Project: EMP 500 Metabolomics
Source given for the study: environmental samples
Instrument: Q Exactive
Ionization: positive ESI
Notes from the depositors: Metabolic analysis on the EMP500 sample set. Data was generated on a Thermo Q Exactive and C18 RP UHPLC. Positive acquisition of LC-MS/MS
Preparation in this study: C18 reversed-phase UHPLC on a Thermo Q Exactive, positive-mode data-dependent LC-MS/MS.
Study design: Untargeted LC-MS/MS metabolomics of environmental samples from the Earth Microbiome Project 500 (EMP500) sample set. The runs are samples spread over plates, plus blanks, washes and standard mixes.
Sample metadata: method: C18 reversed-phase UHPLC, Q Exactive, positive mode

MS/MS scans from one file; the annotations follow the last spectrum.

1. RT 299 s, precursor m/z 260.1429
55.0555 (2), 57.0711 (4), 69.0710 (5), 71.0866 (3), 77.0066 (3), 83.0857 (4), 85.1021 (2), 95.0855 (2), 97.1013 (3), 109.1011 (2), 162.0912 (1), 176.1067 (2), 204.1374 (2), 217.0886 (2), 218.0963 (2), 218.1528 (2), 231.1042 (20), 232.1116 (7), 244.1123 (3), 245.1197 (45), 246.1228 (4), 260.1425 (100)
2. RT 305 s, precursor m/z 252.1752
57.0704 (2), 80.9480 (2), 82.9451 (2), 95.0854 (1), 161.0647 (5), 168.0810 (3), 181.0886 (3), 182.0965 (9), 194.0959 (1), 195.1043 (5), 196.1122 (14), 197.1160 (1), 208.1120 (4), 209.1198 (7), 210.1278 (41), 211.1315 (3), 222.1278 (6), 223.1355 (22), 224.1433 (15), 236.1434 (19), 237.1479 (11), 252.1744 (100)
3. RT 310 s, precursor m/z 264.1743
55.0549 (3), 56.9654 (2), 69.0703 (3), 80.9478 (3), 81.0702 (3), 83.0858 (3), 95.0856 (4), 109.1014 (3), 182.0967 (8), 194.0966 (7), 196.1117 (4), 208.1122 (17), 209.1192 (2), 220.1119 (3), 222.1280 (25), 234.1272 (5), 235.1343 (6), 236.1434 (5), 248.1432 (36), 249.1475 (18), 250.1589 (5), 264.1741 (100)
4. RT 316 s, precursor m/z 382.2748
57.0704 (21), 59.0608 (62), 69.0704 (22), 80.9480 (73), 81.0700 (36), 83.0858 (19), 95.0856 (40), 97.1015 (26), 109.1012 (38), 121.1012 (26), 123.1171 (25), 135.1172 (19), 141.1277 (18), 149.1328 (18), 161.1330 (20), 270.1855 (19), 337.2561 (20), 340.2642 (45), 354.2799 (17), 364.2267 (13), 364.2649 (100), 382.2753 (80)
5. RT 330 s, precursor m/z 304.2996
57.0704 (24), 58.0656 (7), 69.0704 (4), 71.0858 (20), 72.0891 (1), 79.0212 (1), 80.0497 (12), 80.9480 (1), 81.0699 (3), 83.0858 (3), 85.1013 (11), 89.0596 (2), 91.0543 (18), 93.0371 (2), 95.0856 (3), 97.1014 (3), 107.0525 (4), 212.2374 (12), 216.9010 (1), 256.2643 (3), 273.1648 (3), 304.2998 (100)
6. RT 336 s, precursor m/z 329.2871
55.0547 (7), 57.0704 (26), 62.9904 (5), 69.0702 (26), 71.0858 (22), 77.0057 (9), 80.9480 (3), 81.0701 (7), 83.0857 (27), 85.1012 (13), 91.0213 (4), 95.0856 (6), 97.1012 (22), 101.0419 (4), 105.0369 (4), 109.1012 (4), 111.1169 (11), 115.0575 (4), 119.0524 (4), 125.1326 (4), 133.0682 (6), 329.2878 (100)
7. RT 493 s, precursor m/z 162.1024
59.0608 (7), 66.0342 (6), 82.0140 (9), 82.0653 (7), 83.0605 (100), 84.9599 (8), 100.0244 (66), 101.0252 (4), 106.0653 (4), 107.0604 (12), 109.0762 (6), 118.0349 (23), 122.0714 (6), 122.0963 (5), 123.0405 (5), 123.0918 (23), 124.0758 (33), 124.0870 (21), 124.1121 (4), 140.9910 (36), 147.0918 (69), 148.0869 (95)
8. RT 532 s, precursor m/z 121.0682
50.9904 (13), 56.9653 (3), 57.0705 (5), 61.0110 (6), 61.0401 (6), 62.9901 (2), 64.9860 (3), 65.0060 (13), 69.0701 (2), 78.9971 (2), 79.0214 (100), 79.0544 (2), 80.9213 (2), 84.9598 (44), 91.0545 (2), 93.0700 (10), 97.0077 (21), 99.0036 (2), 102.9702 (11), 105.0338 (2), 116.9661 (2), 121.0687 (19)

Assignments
1 (260.1429): C19H18N+; most likely C19H17N as [M+H]+. No structure assigned.
Fragment ions: 83.0857 C6H11+; 95.0855 C7H11+; 231.1042 C17H13N+•; 232.1116 C17H14N+ loss of C2H4; 244.1123 C18H14N+ loss of CH4; 245.1197 C18H15N+•; 260.1425 C19H18N+ precursor
2 (252.1752): C18H22N+; most likely C18H21N as [M+H]+. No structure assigned.
Fragment ions: 57.0704 C4H9+; 168.0810 C12H10N+ loss of C6H12; 182.0965 C13H12N+ loss of C5H10; 195.1043 C14H13N+•; 196.1122 C14H14N+ loss of C4H8; 208.1120 C15H14N+ loss of C3H8; 209.1198 C15H15N+•; 210.1278 C15H16N+ loss of C3H6; 222.1278 C16H16N+ loss of C2H6; 223.1355 C16H17N+•; 224.1433 C16H18N+ loss of C2H4; 236.1434 C17H18N+ loss of CH4; 252.1744 C18H22N+ precursor
3 (264.1743): C19H22N+; most likely C19H21N as [M+H]+. No structure assigned.
Fragment ions: 55.0549 C4H7+; 69.0703 C5H9+; 81.0702 C6H9+; 83.0858 C6H11+; 95.0856 C7H11+; 109.1014 C8H13+; 182.0967 C13H12N+ loss of C6H10; 194.0966 C14H12N+ loss of C5H10; 196.1117 C14H14N+ loss of C5H8; 208.1122 C15H14N+ loss of C4H8; 220.1119 C16H14N+ loss of C3H8; 222.1280 C16H16N+ loss of C3H6; 234.1272 C17H16N+ loss of C2H6; 235.1343 C17H17N+•; 236.1434 C17H18N+ loss of C2H4; 248.1432 C18H18N+ loss of CH4; 250.1589 C18H20N+ loss of CH2; 264.1741 C19H22N+ precursor
4 (382.2748): Ion formula C25H36NO2+; adduct and structure open.
Fragment ions: 57.0704 C4H9+; 69.0704 C5H9+; 81.0700 C6H9+; 83.0858 C6H11+; 95.0856 C7H11+; 97.1015 C7H13+; 109.1012 C8H13+; 121.1012 C9H13+; 123.1171 C9H15+; 135.1172 C10H15+; 141.1277 C9H17O+; 149.1328 C11H17+; 161.1330 C12H17+; 270.1855 C18H24NO+; 340.2642 C23H34NO+ loss of C2H2O; 354.2799 C24H36NO+ loss of CO; 364.2649 C25H34NO+ loss of H2O; 382.2753 C25H36NO2+ precursor
5 (304.2996): Ion formula C21H38N+; adduct and structure open.
Fragment ions: 57.0704 C4H9+; 58.0656 C3H8N+; 69.0704 C5H9+; 71.0858 C5H11+; 80.0497 C5H6N+; 81.0699 C6H9+; 83.0858 C6H11+; 85.1013 C6H13+; 91.0543 C7H7+; 95.0856 C7H11+; 97.1014 C7H13+; 212.2374 C14H30N+ loss of C7H8; 304.2998 C21H38N+ precursor
6 (329.2871): The ion is best explained as C20H41OS+.
Fragment ions: 55.0547 C4H7+; 57.0704 C4H9+; 62.9904 CH3OS+; 69.0702 C5H9+; 71.0858 C5H11+; 77.0057 C2H5OS+; 81.0701 C6H9+; 83.0857 C6H11+; 85.1012 C6H13+; 91.0213 C3H7OS+; 95.0856 C7H11+; 97.1012 C7H13+; 101.0419 C5H9S+; 105.0369 C4H9OS+; 109.1012 C8H13+; 111.1169 C8H15+; 115.0575 C6H11S+; 119.0524 C5H11OS+; 125.1326 C9H17+; 133.0682 C6H13OS+; 329.2878 C20H41OS+ precursor
7 (162.1024): Ion formula C9H12N3+; adduct and structure open.
Fragment ions: 59.0608 C2H7N2+; 66.0342 C4H4N+ loss of C5H8N2; 82.0653 C5H8N+ loss of C4H4N2; 83.0605 C4H7N2+ loss of C5H5N; 106.0653 C7H8N+ loss of C2H4N2; 107.0604 C6H7N2+ loss of C3H5N; 109.0762 C6H9N2+ loss of C3H3N; 122.0714 C6H8N3+ loss of C3H4; 122.0963 C8H12N+ loss of CN2; 123.0918 C7H11N2+ loss of C2HN; 124.0870 C6H10N3+ loss of C3H2; 148.0869 C8H10N3+ loss of CH2
8 (121.0682): C5H13OS+; most likely C5H12OS as [M+H]+. No structure assigned.
Fragment ions: 50.9904 H3OS+ loss of C5H10; 57.0705 C4H9+ loss of CH4OS; 61.0110 C2H5S+ loss of C3H8O; 65.0060 CH5OS+ loss of C4H8; 79.0214 C2H7OS+ loss of C3H6; 121.0687 C5H13OS+ precursor
